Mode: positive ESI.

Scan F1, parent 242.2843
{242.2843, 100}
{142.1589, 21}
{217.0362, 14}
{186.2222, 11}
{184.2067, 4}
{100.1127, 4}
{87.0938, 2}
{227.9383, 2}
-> Peaks explained: 186.2222 C12H28N+, 184.2067 C12H26N+, 142.1589 C9H20N+. Tetrabutylammonium, CCCC[N+](CCCC)(CCCC)CCCC; C16H36N, [M]+. No standard was run. Class: Organonitrogen compounds. (p = 0.90). Retention time: 5.7 min.
Structure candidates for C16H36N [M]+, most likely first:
- Tetrabutylammonium, CCCC[N+](CCCC)(CCCC)CCCC 90%
- none of these 10%

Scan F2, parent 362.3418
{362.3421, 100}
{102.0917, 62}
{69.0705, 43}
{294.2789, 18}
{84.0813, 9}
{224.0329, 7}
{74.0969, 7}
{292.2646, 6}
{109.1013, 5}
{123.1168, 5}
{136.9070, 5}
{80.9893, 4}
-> Peaks explained: 292.2646 C19H34NO+, 109.1013 C8H13+, 102.0917 C5H12NO+, 84.0813 C5H10N+, 74.0969 C4H12N+, 69.0705 C5H9+. Likely formula C24H43NO ([M+H]+, ion C24H44NO+). (p = 0.73). Retention time: 7.6 min.

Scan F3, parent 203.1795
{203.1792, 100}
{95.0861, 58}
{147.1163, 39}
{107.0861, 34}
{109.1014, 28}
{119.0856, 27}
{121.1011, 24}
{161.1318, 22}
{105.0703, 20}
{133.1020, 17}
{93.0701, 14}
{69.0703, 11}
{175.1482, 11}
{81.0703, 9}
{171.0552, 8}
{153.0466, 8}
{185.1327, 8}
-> Peaks explained: 107.0861 C8H11+, 95.0861 C7H11+. Composition C15H23+; not identified further. (p = 1.00). Retention time: 7.7 min.

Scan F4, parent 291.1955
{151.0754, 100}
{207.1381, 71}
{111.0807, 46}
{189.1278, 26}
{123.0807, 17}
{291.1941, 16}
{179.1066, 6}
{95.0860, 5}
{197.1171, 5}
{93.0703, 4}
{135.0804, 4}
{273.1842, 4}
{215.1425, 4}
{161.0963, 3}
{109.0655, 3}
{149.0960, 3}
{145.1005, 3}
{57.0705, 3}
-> Main product ions: 207.1381 C13H19O2+, 189.1278 C13H17O+, 179.1066 C11H15O2+, 151.0754 C9H11O2+, 123.0807 C8H11O+, 111.0807 C7H11O+. Composition C18H27O3+; not identified further. (p = 0.97). Retention time: 7.7 min.

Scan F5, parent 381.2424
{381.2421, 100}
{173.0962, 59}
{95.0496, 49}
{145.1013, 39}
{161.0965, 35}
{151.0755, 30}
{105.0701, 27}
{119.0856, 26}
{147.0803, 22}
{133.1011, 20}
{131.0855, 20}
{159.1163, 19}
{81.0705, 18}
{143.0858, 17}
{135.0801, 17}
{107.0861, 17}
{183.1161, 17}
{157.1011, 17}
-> Assigned ions: 173.0962 C12H13O+, 95.0496 C6H7O+. Composition C25H33O3+; not identified further. (p = 0.96). Retention time: 6.3 min.

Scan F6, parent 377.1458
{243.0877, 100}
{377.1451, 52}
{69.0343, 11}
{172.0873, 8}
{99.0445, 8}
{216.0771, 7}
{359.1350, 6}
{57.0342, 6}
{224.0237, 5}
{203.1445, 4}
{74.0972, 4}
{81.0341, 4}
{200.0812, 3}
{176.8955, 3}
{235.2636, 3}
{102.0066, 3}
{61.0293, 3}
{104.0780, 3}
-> Fragment formulas: 172.0873 C10H10N3+, 99.0445 C5H7O2+, 69.0343 C4H5O+. Riboflavin, C17H20N4O6, [M+H]+, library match (level 2). SMILES Cc1cc2nc3c(=O)[nH]c(=O)nc-3n(CC(O)C(O)C(O)CO)c2cc1C A positional isomer or stereoisomer could give the same spectrum. Compound class: Organoheterocyclic compounds / Pteridines and derivatives. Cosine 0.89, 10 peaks. Retention time: 3.1 min.

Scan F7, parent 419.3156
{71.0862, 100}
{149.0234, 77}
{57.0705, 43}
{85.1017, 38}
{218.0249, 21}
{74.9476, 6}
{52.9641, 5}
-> Assigned ions: 149.0234 C8H5O3+, 85.1017 C6H13+, 71.0862 C5H11+, 57.0705 C4H9+. Composition C26H43O4+; not identified further. Class: Benzene and substituted derivatives. (p = 1.00). Retention time: 6.1 min.

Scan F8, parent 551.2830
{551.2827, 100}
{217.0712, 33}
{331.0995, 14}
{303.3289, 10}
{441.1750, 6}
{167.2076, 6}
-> No annotation. Retention time: 7.9 min.

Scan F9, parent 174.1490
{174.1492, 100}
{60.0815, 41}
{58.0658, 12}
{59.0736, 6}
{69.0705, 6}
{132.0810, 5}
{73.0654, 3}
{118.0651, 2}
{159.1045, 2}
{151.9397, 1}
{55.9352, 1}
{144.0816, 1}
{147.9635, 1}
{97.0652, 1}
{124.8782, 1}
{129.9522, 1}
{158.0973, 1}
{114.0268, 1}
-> Peaks explained: 73.0654 C4H9O+, 69.0705 C5H9+, 60.0815 C3H10N+, 58.0658 C3H8N+. Composition C9H20NO2+; not identified further. Class: Carboxylic acids and derivatives. (p = 0.99). Retention time: 0.9 min.
Structure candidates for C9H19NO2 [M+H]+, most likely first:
- 3-methyl-2-(trimethylammonio)pentanoate, CCC(C)C(C(=O)[O-])[N+](C)(C)C 10%
- [(1S)-1-carboxy-3-methylbutyl]-trimethylazanium, CC(C)CC(C(=O)[O-])[N+](C)(C)C 3%
- none of these 87%

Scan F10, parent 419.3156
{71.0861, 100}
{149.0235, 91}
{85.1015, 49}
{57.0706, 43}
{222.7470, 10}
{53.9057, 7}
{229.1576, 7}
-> Peaks explained: 149.0235 C8H5O3+, 71.0861 C5H11+. Composition C26H43O4+; not identified further. Class: Benzene and substituted derivatives. (p = 1.00). Retention time: 6.9 min.

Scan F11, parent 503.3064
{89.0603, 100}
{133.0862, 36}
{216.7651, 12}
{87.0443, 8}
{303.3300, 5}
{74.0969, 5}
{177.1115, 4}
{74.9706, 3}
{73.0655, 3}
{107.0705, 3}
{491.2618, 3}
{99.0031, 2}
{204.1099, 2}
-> Assigned ions: 133.0862 C6H13O3+, 89.0603 C4H9O2+. Formula C22H46O12, ion [M+H]+. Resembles undecaethylene glycol (OCCOCCOCCOCCOCCOCCOCCOCCOCCOCCOCCO) but not peak for peak; possibly an isomer. Belongs to Organooxygen compounds. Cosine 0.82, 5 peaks. Retention time: 3.5 min.

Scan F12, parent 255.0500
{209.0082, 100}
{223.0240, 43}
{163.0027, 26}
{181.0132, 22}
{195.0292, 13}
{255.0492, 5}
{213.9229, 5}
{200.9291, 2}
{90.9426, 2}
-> Main product ions: 223.0240 C10H7O6+, 209.0082 C9H5O6+, 195.0292 C9H7O5+, 181.0132 C8H5O5+. Likely formula C11H10O7 ([M+H]+, ion C11H11O7+). (p = 0.93). Retention time: 2.9 min.
Structure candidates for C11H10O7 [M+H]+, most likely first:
- COC(=O)c1cc(=O)c(O)cc(O)c1C(=O)OC (in silico) 9%
- COC(=O)C1=C(C(=O)OC)C(=O)C(OC)=CC1=O 6%
- trimethyl 5-oxocyclopenta-1,3-diene-1,2,4-tricarboxylate, COC(=O)C1=CC(C(=O)OC)=C(C(=O)OC)C1=O 4%
- none of these 81%

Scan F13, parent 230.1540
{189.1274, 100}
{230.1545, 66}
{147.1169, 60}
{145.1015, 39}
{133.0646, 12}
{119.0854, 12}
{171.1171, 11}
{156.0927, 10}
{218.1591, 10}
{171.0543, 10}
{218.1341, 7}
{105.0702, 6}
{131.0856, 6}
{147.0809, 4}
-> Fragment formulas: 189.1274 C13H17O+, 147.1169 C11H15+. Composition C15H20NO+; not identified further. (p = 0.98). Retention time: 6.5 min.

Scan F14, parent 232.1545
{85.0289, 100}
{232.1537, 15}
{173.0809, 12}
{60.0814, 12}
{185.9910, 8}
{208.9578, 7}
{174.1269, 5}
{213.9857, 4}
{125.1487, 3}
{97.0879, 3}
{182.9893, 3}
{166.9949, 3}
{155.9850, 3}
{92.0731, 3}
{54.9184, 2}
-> Lipid: CAR 4:0 (C11H21NO4, [M+H]+). Retention time: 1.1 min.

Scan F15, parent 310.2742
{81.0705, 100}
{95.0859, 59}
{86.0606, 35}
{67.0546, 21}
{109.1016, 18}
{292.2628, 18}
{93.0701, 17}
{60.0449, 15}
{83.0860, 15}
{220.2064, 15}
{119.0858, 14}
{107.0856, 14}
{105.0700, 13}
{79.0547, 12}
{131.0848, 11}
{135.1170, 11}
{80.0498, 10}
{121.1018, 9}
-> Fragments: 95.0859 C7H11+, 86.0606 C4H8NO+, 81.0705 C6H9+, 67.0546 C5H7+. Composition C19H36NO2+; not identified further. (p = 1.00). Retention time: 8.1 min.

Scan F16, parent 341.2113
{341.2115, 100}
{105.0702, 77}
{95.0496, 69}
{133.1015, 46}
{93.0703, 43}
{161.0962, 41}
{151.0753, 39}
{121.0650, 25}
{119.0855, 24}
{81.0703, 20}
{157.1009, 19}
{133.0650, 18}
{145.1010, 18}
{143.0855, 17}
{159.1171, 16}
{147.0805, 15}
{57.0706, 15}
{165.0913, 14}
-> Assigned ions: 133.1015 C10H13+, 105.0702 C8H9+, 95.0496 C6H7O+. Composition C22H29O3+; not identified further. (p = 1.00). Retention time: 5.0 min.

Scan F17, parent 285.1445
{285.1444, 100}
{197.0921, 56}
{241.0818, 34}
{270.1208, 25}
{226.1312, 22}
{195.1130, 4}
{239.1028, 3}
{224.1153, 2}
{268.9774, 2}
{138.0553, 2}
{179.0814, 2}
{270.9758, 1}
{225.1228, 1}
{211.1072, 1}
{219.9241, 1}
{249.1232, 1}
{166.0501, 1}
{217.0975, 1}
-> Assigned ions: 241.0818 C10H13N2O5+, 239.1028 C11H15N2O4+, 197.0921 C9H13N2O3+, 195.1130 C10H15N2O2+. Palythene, CC=CNC1=C(OC)C(=NCC(=O)O)CC(O)(CO)C1; C13H20N2O5, [M+H]+. No standard was run. Class: Carboxylic acids and derivatives. (p = 0.98). Retention time: 1.0 min.
Structure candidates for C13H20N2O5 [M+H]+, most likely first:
- Palythene, CC=CNC1=C(OC)C(=NCC(=O)O)CC(O)(CO)C1 98%
- none of these 2%

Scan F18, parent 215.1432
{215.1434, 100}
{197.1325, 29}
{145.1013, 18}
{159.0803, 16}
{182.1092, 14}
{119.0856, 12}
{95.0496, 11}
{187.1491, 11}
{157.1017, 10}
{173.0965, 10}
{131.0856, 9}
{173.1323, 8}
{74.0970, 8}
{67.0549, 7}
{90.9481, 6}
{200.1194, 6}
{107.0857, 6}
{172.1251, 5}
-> Assigned ions: 197.1325 C15H17+, 145.1013 C11H13+. Composition C15H19O+; not identified further. Class: Prenol lipids. (p = 1.00). Retention time: 7.6 min.

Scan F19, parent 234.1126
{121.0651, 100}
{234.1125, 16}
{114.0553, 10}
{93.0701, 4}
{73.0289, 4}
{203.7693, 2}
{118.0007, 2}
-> Peaks explained: 121.0651 C8H9O+, 114.0553 C5H8NO2+, 93.0701 C7H9+. Likely formula C13H15NO3 ([M+H]+, ion C13H16NO3+). (p = 0.91). Retention time: 4.5 min.

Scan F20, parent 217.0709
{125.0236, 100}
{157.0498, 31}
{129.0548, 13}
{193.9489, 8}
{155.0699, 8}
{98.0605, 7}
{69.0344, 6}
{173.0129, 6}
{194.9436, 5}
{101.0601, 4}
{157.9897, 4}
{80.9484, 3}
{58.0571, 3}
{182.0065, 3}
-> Peaks explained: 157.0498 C7H9O4+, 155.0699 C8H11O3+, 129.0548 C6H9O3+, 125.0236 C6H5O3+, 101.0601 C5H9O2+, 69.0344 C4H5O+. Likely formula C9H12O6 ([M+H]+, ion C9H13O6+). (p = 0.93). Retention time: 4.1 min.

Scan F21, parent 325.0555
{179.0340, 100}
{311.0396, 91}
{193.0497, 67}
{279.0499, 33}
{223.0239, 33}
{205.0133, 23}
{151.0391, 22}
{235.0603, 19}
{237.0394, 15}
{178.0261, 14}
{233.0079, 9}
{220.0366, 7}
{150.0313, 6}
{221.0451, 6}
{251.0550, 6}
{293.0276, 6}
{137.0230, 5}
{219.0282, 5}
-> Fragments: 237.0394 C11H9O6+, 235.0603 C12H11O5+, 223.0239 C10H7O6+, 193.0497 C10H9O4+, 179.0340 C9H7O4+, 151.0391 C8H7O3+. Likely formula C14H12O9 ([M+H]+, ion C14H13O9+). (p = 0.93). Retention time: 5.1 min.

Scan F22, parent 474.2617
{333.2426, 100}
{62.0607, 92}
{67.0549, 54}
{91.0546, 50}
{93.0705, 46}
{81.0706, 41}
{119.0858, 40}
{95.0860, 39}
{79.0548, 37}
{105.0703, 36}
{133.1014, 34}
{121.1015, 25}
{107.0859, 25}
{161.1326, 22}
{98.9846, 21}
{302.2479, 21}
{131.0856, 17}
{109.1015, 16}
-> LPE 18:4, C23H40NO7P, [M+H]+; lysophosphatidylethanolamine by its class-specific fragments. Retention time: 8.9 min.

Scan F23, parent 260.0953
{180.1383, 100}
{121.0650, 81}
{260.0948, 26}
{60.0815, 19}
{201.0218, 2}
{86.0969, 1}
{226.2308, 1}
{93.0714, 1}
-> Fragment formulas: 180.1383 C11H18NO+, 121.0650 C8H9O+, 60.0815 C3H10N+. Likely formula C11H17NO4S ([M+H]+, ion C11H18NO4S+). (p = 0.92). Retention time: 1.0 min.

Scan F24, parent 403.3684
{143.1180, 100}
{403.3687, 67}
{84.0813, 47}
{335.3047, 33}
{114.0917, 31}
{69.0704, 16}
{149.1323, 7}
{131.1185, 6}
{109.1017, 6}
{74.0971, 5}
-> Peaks explained: 143.1180 C7H15N2O+, 84.0813 C5H10N+. Likely formula C26H46N2O ([M+H]+, ion C26H47N2O+). (p = 0.93). Retention time: 7.3 min.

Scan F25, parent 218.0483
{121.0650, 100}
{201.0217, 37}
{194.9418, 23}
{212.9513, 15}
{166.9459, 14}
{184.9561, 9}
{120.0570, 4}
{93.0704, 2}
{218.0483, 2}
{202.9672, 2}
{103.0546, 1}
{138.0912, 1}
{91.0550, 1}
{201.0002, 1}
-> Main product ions: 201.0217 C8H9O4S+, 121.0650 C8H9O+. Composition C8H12NO4S+; not identified further. (p = 0.99). Retention time: 0.9 min.

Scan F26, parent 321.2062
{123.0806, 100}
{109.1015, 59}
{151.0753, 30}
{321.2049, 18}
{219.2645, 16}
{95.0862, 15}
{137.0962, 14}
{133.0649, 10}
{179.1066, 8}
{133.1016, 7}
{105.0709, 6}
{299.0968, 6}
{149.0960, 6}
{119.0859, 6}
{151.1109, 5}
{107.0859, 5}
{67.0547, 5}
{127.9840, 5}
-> Main product ions: 151.0753 C9H11O2+, 123.0806 C8H11O+, 109.1015 C8H13+. Composition C19H29O4+; not identified further. (p = 0.98). Retention time: 6.7 min.

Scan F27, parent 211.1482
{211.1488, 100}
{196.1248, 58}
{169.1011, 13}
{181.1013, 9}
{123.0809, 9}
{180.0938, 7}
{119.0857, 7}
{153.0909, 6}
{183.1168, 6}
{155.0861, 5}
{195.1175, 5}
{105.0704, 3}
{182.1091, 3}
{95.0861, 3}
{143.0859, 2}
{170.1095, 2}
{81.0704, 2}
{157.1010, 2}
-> Peaks explained: 181.1013 C14H13+, 169.1011 C13H13+, 119.0857 C9H11+. Composition C16H19+; not identified further. (p = 0.99). Retention time: 8.9 min.

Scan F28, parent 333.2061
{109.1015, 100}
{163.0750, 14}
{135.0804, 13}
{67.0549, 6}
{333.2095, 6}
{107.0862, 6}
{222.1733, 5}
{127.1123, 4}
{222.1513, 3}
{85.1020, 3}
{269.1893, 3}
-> Peaks explained: 163.0750 C10H11O2+, 109.1015 C8H13+. Composition C20H29O4+; not identified further. (p = 1.00). Retention time: 7.2 min.

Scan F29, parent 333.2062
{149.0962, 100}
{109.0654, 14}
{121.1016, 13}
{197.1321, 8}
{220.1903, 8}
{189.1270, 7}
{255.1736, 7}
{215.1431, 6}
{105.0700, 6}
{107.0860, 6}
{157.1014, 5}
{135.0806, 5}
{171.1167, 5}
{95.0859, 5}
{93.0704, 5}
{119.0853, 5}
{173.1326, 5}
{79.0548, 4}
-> Main product ions: 215.1431 C15H19O+, 149.0962 C10H13O+, 121.1016 C9H13+, 109.0654 C7H9O+. Composition C20H29O4+; not identified further. (p = 1.00). Retention time: 8.9 min.

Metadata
Sample origin: Desmarestia viridis
Mass spectrometer: Q Exactive HF
Preparation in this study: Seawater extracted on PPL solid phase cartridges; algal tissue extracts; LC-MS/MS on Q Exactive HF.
This injection: material: algal tissue extract; setting: kelp forest site 2
Dataset: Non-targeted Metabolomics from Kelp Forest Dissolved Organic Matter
